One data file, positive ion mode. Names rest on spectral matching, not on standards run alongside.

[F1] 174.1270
• 51.022 — 100 <C4H3+>
• 77.038 — 81 <C6H5+ loss of C6H11N>
• 65.037 — 66 <C5H5+>
• 63.024 — 37 <C5H3+>
• 115.054 — 36 <C9H7+ loss of C3H9N>
• 74.013 — 27
• 89.039 — 24 <C7H5+ loss of C5H11N>
• 116.052 — 22
• 91.050 — 21
• 76.029 — 15
• 92.061 — 13
• 64.026 — 12
• 80.047 — 12
• 90.045 — 11
• 75.021 — 11
• 62.017 — 11
• 101.036 — 9
• 144.074 — 9
• 130.064 — 9 <C9H8N+ loss of C3H8>
• 127.053 — 8
• 67.041 — 6
• 117.058 — 6
• 103.058 — 6
• 96.967 — 5
• 79.047 — 4
• 126.045 — 4
Ion formula C12H16N+; adduct and structure open. RT = 133 s

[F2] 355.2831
• 81.070 — 100 <C6H9+>
• 55.054 — 91 <C4H7+>
• 67.054 — 76 <C5H7+>
• 57.069 — 73 <C4H9+>
• 68.049 — 27
• 69.078 — 20
• 74.061 — 16
• 71.043 — 16
• 95.082 — 16
• 91.054 — 16 <C7H7+>
• 79.053 — 15 <C6H7+>
• 82.075 — 15
• 77.039 — 11 <C6H5+>
• 78.038 — 9
• 88.073 — 8
• 93.068 — 7
• 101.058 — 6 <C5H9O2+>
• 71.083 — 6
• 270.109 — 4
• 168.068 — 4
Ion formula C21H39O4+; adduct and structure open. RT = 151 s

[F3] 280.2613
• 55.054 — 100 <C4H7+>
• 67.054 — 35 <C5H7+>
• 81.070 — 20 <C6H9+>
• 53.036 — 14
• 79.054 — 12 <C6H7+>
• 65.037 — 10 <C5H5+>
• 77.039 — 9 <C6H5+>
• 92.060 — 9
• 70.064 — 9 <C4H8N+>
• 70.026 — 6
• 91.059 — 6
• 167.076 — 6
• 95.023 — 5
Ion formula C18H34NO+; adduct and structure open. RT = 147 s

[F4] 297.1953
• 77.038 — 100 <C6H5+>
• 167.073 — 77
• 65.038 — 63 <C5H5+>
• 169.073 — 36
• 177.053 — 35
• 91.053 — 35 <C7H7+>
• 80.052 — 27
• 166.067 — 24
• 150.046 — 21
• 78.039 — 21
• 68.994 — 20
• 121.035 — 20
• 89.036 — 19
• 140.050 — 17 <C10H6N+>
• 133.090 — 17
• 95.036 — 16
• 115.054 — 15 <C9H7+>
• 151.054 — 14 <C12H7+>
• 130.061 — 14
• 93.057 — 14
• 67.041 — 14
• 96.041 — 13
• 116.046 — 13
• 159.054 — 13 <C9H7N2O+>
• 168.077 — 13
• 194.085 — 13
• 127.053 — 13 <C10H7+>
• 117.056 — 13
• 152.060 — 12
• 109.071 — 12
• 92.047 — 12
• 143.070 — 11
• 51.024 — 10 <C4H3+>
• 178.058 — 10
• 139.055 — 10 <C11H7+>
• 134.058 — 10 <C8H8NO+>
Likely formula C19H24N2O ([M+H]+, ion C19H25N2O+). RT = 104 s

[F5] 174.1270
• 77.037 — 100 <C6H5+ loss of C6H11N>
• 74.015 — 80
• 115.052 — 77 <C9H7+ loss of C3H9N>
• 51.022 — 52 <C4H3+>
• 75.023 — 46
• 89.038 — 41 <C7H5+ loss of C5H11N>
• 65.038 — 41 <C5H5+>
• 91.054 — 29 <C7H7+ loss of C5H9N>
• 117.054 — 25
• 90.044 — 15
• 154.061 — 13
• 62.015 — 12
• 143.070 — 12
• 78.041 — 12
• 127.050 — 10
• 66.042 — 9
• 92.057 — 8
• 116.056 — 8
• 54.035 — 8 <C3H4N+>
• 50.011 — 7
• 129.072 — 7
• 118.058 — 6
• 76.032 — 6
• 63.023 — 6 <C5H3+>
• 109.993 — 5
Ion formula C12H16N+; adduct and structure open. RT = 133 s

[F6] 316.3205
• 70.065 — 100 <C4H8N+>
• 57.070 — 41 <C4H9+>
• 55.053 — 24 <C4H7+>
• 145.087 — 15
• 67.041 — 14
• 53.036 — 10
• 51.021 — 9 <C4H3+>
• 299.923 — 8
• 68.045 — 8
• 231.105 — 7
• 116.050 — 6
• 83.047 — 5
Ion formula C19H42NO2+; adduct and structure open. RT = 147 s

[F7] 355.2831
• 55.053 — 100 <C4H7+>
• 57.069 — 56 <C4H9+>
• 91.052 — 46
• 67.054 — 34 <C5H7+>
• 81.069 — 27 <C6H9+>
• 68.055 — 18
• 57.031 — 17
• 77.038 — 16 <C6H5+>
• 71.085 — 16 <C5H11+>
• 58.063 — 12
• 53.040 — 9 <C4H5+>
• 182.077 — 8
• 160.034 — 7
• 95.083 — 7
• 134.039 — 5
• 348.397 — 5
• 141.063 — 5
• 88.021 — 4
• 79.053 — 4 <C6H7+>
• 69.070 — 4 <C5H9+>
Ion formula C21H39O4+; adduct and structure open. RT = 152 s

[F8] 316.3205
• 57.070 — 100 <C4H9+>
• 70.066 — 26 <C4H8N+>
• 55.039 — 11
• 55.052 — 9
• 88.073 — 5
• 191.066 — 5
Ion formula C19H42NO2+; adduct and structure open. RT = 138 s.
Possible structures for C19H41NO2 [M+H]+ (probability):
- 0.26 2-[2-hydroxyethyl(pentadecyl)amino]ethanol, CCCCCCCCCCCCCCCN(CCO)CCO
- 0.74 none of these

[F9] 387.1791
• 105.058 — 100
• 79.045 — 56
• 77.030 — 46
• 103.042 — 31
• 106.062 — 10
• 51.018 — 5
Unassigned. RT = 118 s

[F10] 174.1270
• 51.022 — 100 <C4H3+>
• 77.038 — 77 <C6H5+ loss of C6H11N>
• 91.052 — 69
• 115.053 — 65 <C9H7+ loss of C3H9N>
• 65.038 — 43 <C5H5+>
• 89.039 — 29 <C7H5+ loss of C5H11N>
• 63.021 — 24 <C5H3+>
• 75.023 — 19
• 102.031 — 14
• 103.054 — 14 <C8H7+ loss of C4H9N>
• 102.043 — 14
• 127.058 — 13
• 52.026 — 12
• 143.072 — 12
• 117.056 — 11
• 64.030 — 11
• 50.014 — 11
• 78.044 — 10
• 116.053 — 10
• 74.013 — 8
• 87.025 — 8
• 118.055 — 7
• 131.067 — 7
• 142.051 — 7
• 98.011 — 6
• 101.034 — 5
• 130.064 — 4 <C9H8N+ loss of C3H8>
• 144.071 — 4
Ion formula C12H16N+; adduct and structure open. RT = 151 s

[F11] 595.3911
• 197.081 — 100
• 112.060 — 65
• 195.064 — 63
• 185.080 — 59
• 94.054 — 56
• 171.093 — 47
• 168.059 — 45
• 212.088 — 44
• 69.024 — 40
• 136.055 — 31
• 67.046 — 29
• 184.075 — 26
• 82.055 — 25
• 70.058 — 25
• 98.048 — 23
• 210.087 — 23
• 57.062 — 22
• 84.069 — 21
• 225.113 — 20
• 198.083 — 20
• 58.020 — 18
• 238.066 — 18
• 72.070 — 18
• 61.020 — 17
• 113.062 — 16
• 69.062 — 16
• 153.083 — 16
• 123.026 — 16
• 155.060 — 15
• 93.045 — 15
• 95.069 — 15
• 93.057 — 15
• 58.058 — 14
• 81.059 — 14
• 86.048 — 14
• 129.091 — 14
Not annotated. RT = 102 s

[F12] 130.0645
• 51.023 — 100 <C4H3+ loss of C5H5N>
• 50.014 — 37
• 75.023 — 10
• 74.016 — 8
• 62.014 — 7
• 61.008 — 5
• 76.029 — 5
• 73.006 — 4
[M+H]+ of Quinoline (C9H7N); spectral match. c1ccc2ncccc2c1 No standard was run, so an isomer is possible. Class: Organoheterocyclic compounds > Quinolines and derivatives. RT = 104 s

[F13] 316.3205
• 57.069 — 100 <C4H9+>
• 70.063 — 46 <C4H8N+>
• 55.054 — 29 <C4H7+>
• 58.068 — 17
• 169.089 — 14
• 105.070 — 13
• 71.068 — 12
• 190.082 — 10
• 181.100 — 10
• 55.042 — 8
• 70.044 — 7
• 127.055 — 7
• 53.039 — 7 <C4H5+>
• 133.098 — 5
Ion formula C19H42NO2+; adduct and structure open. RT = 139 s.
Possible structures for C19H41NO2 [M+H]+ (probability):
- 0.26 2-[2-hydroxyethyl(pentadecyl)amino]ethanol, CCCCCCCCCCCCCCCN(CCO)CCO
- 0.74 none of these

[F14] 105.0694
• 50.014 — 100
• 51.022 — 62 <C4H3+ loss of C4H6>
• 63.023 — 15 <C5H3+ loss of C3H6>
• 62.014 — 14
• 61.008 — 9
Ion formula C8H9+; adduct and structure open. RT = 101 s

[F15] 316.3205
• 57.069 — 100 <C4H9+>
• 70.064 — 69 <C4H8N+>
• 55.054 — 65 <C4H7+>
• 58.064 — 64 <C3H8N+>
• 117.062 — 42
• 54.035 — 37 <C3H4N+>
• 74.060 — 34 <C3H8NO+>
• 136.894 — 30
• 128.057 — 20
• 68.051 — 19
• 71.068 — 19
Ion formula C19H42NO2+; adduct and structure open. RT = 145 s.
Possible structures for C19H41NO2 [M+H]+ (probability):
- 0.25 2-[2-hydroxyethyl(pentadecyl)amino]ethanol, CCCCCCCCCCCCCCCN(CCO)CCO
- 0.75 none of these

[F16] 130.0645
• 51.023 — 100 <C4H3+ loss of C5H5N>
• 50.015 — 41
• 74.016 — 17
• 61.006 — 16
• 77.039 — 13 <C6H5+ phenyl>
• 62.930 — 9
• 73.004 — 6
• 75.023 — 6
• 62.016 — 5
Neutral formula C9H7N ([M+H]+); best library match Quinoline, SMILES c1ccc2ncccc2c1. RT = 113 s

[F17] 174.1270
• 65.038 — 100 <C5H5+>
• 51.022 — 90 <C4H3+>
• 77.038 — 78 <C6H5+ loss of C6H11N>
• 115.053 — 62 <C9H7+ loss of C3H9N>
• 63.022 — 48 <C5H3+>
• 89.037 — 47 <C7H5+ loss of C5H11N>
• 91.054 — 25 <C7H7+ loss of C5H9N>
• 90.044 — 24
• 66.042 — 18
• 52.027 — 18
• 130.062 — 16
• 74.013 — 16
• 75.022 — 14
• 117.053 — 10
• 64.024 — 10
• 129.068 — 9 <C10H9+ loss of C2H7N>
• 127.058 — 8
• 91.039 — 8
• 102.046 — 7
• 143.068 — 7
• 103.054 — 7 <C8H7+ loss of C4H9N>
• 101.037 — 6 <C8H5+ loss of C4H11N>
• 93.051 — 6
• 62.014 — 6
• 78.047 — 5
• 50.012 — 4
Ion formula C12H16N+; adduct and structure open. RT = 132 s

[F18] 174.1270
• 77.038 — 100 <C6H5+ loss of C6H11N>
• 65.038 — 47 <C5H5+>
• 51.023 — 46 <C4H3+>
• 89.036 — 39
• 91.054 — 32 <C7H7+ loss of C5H9N>
• 90.045 — 30
• 115.054 — 30 <C9H7+ loss of C3H9N>
• 101.037 — 21 <C8H5+ loss of C4H11N>
• 75.025 — 10
• 143.073 — 10
• 102.043 — 9
• 116.057 — 9
• 103.052 — 8 <C8H7+ loss of C4H9N>
• 117.064 — 8
• 78.044 — 7
• 63.022 — 7 <C5H3+>
• 55.052 — 7
• 52.024 — 7
• 76.032 — 6
• 91.039 — 6
• 130.057 — 6
• 66.032 — 5
• 142.059 — 5
• 62.014 — 4
• 118.062 — 4
Ion formula C12H16N+; adduct and structure open. RT = 152 s

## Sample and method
Sample origin: Antarctic bacteria
Instrument: Agilent QTOF
Run details: medium: M2
Project: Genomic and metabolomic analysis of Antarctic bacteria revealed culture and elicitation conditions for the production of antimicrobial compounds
